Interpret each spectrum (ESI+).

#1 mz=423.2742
> 40 %: 95.0856 [C7H11+]; 123.0804 [C8H11O+]; 141.0909 [C8H13O2+]. 10–40 %: 81.0701 [C6H9+]; 109.1012 [C8H13+]; 121.1012; 125.0961 [C8H13O+]. ≤ 10 %: 67.0546 [C5H7+]; 97.1012 [C7H13+]; 107.0855 [C8H11+]; 119.0855 [C9H11+]; 135.1168; 147.1169 [C11H15+]; 159.1168 [C12H15+].
Best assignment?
Ion formula C24H39O6+; adduct and structure open. Eluted at 6.6 min.

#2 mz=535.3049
> 40 %: 105.0335 [C7H5O+]; 309.1120 [C19H17O4+]. 10–40 %: 217.0860 [C13H13O3+]; 231.0653 [C13H11O4+]; 327.1223 [C19H19O5+]. ≤ 10 %: 69.0702 [C5H9+]; 81.0700 [C6H9+]; 95.0855 [C7H11+]; 153.1273 [C10H17O+]; 249.0759 [C13H13O5+]; 255.0651 [C15H11O4+]; 273.1484 [C17H21O3+]; 339.1945 [C22H27O3+]; 431.2215 [C28H31O4+].
Best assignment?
Ion formula C33H43O6+; adduct and structure open. Eluted at 6.6 min.

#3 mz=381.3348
> 40 %: 67.0546 [C5H7+]; 69.0702 [C5H9+]; 81.0700 [C6H9+]; 83.0856 [C6H11+]; 95.0855 [C7H11+]; 97.1012 [C7H13+]; 109.1011 [C8H13+]; 121.1011. 10–40 %: 55.0547 [C4H7+]; 107.0855 [C8H11+]; 123.1167 [C9H15+]; 135.1167; 147.1168 [C11H15+]; 161.1324 [C12H17+].
Identity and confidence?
Ion formula C24H45O3+; adduct and structure open. Likely class: Fatty Acyls. Eluted at 6.6 min.

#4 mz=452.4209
> 40 %: 100.0757 [C5H10NO+]; 452.4208 [precursor]. 10–40 %: 336.3258 [C22H42NO+]. ≤ 10 %: 72.0811 [C4H10N+]; 171.1490; 435.3938.
Identity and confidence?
C27H54N3O2+; most likely C27H53N3O2 as [M+H]+. No structure assigned. Eluted at 6.5 min.
Candidates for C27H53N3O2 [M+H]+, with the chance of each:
  0.13 CCCCCCCCC=CCCCCCCCC(=O)NCCCCNCCCNC(C)=O (in silico)
  0.87 none of these

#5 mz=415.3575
> 40 %: 415.3570 [precursor]. 10–40 %: 81.0700 [C6H9+]; 95.0855 [C7H11+]; 109.1012 [C8H13+]; 121.1012; 133.1012 [C10H13+]; 135.1167; 189.1637 [C14H21+]; 191.1792 [C14H23+]. ≤ 10 %: 107.0855 [C8H11+]; 119.0855 [C9H11+]; 123.1168 [C9H15+]; 147.1168 [C11H15+]; 207.1742 [C14H23O+].
Best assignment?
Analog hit: 24(S)-hydroxycholesterol | CC(C)C(O)CCC(C)C1CCC2C3CC=C4CC(O)CCC4(C)C3CCC12C | [M+H-H2O]+ | delta +30.0106 | +CH2O. That gives C28H47O2+. Treat the relationship as a lead only. Eluted at 6.6 min.

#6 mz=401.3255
> 40 %: 57.0704 [C4H9+]; 69.0702 [C5H9+]; 71.0858 [C5H11+]; 81.0700 [C6H9+]; 83.0857 [C6H11+]; 95.0855 [C7H11+]; 97.1012 [C7H13+]; 109.1012 [C8H13+]; 123.1168 [C9H15+]; 295.2996 [C20H39O+]. 10–40 %: 67.0546 [C5H7+]; 111.1168 [C8H15+]; 155.1430 [C10H19O+]; 277.2889 [C20H37+].
Which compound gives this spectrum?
C23H45O5+; most likely C23H44O5 as [M+H]+. No structure assigned. Eluted at 6.5 min.

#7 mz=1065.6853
> 40 %: 104.1070 [C5H14NO+]. 10–40 %: 86.0965 [C5H12N+]; 146.9817 [C2H5NaO4P+]; 485.2637; 544.3369. ≤ 10 %: 339.2890.
Identity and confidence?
Ion formula C52H104N2NaO14P2+; adduct and structure open. Likely class: Glycerophospholipids. Eluted at 6.5 min.

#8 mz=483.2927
> 40 %: 325.1985 [C16H30NaO5+]; 483.2924 [precursor]. 10–40 %: 181.0835 [C8H14NaO3+]; 339.1779 [C16H28NaO6+]. ≤ 10 %: 111.0052; 249.0751; 269.0992 [C11H18NaO6+]; 285.0397; 359.1128.
Identity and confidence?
C24H44NaO8+; most likely C24H44O8 as [M+Na]+. No structure assigned. Eluted at 6.6 min.

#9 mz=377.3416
> 40 %: 67.0546 [C5H7+]; 81.0700 [C6H9+]; 95.0855 [C7H11+]; 109.1012 [C8H13+]; 377.3436 [precursor]. 10–40 %: 69.0702 [C5H9+]; 83.0856 [C6H11+]; 97.1012 [C7H13+]; 105.0335 [C7H5O+]; 107.0855 [C8H11+]; 121.1011; 123.1167 [C9H15+]; 135.1167; 359.3340.
Which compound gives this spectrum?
Ion formula C25H45O2+; adduct and structure open. Likely class: Fatty Acyls. Eluted at 6.6 min.

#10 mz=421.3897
> 40 %: 421.3901 [precursor]. 10–40 %: 72.0811 [C4H10N+]; 334.3103 [C22H40NO+ (loss of C3H9N3)]. ≤ 10 %: 67.0546 [C5H7+]; 69.0703 [C5H9+]; 81.0700 [C6H9+]; 93.0699 [C7H9+]; 95.0855 [C7H11+]; 109.1013 [C8H13+]; 114.1026 [C5H12N3+]; 121.1011; 333.3259 [C22H41N2+ (loss of C3H8N2O)]; 376.3322 [C23H42N3O+ (loss of C2H7N)]; 404.3636 [C25H46N3O+ (loss of NH3)].
Best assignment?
C25H49N4O+; most likely C25H48N4O as [M+H]+. No structure assigned. Eluted at 6.5 min.

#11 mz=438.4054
> 40 %: 100.0757 [C5H10NO+]; 322.3104 [C21H40NO+]; 438.4052 [precursor].
Annotation?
C26H52N3O2+; most likely C26H51N3O2 as [M+H]+. No structure assigned. Eluted at 6.5 min.
Candidates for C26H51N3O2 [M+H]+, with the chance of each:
  0.17 CCCCCCCCC=CCCCCCCCC(=O)NCCCNCCCNC(C)=O (in silico)
  0.83 none of these

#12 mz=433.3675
> 40 %: 415.3569 [C28H47O2+ (loss of H2O)]. 10–40 %: 81.0700 [C6H9+]; 95.0855 [C7H11+]; 107.0855 [C8H11+]; 109.1012 [C8H13+]; 119.0854 [C9H11+]; 121.1011; 135.1168; 189.1638 [C14H21+]; 191.1792 [C14H23+]; 207.1744 [C14H23O+]; 255.0652; 309.1116; 377.1745.
Which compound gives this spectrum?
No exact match. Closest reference: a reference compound, CC(=O)OC(C)(C)C1CCC(C)(C2CCC3(C)C2CCC2C4(C)CCC(O)C(C)(C)C4CCC23C)O1 ([M+H]+ 503.4095), shifted by -70.0419 (-C4H6O). Likely C28H48O3, observed as [M+H]+. Treat the relationship as a lead only. Eluted at 6.6 min.

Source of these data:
Source given for the study: environmental samples
Mass spectrometer: Q Exactive
This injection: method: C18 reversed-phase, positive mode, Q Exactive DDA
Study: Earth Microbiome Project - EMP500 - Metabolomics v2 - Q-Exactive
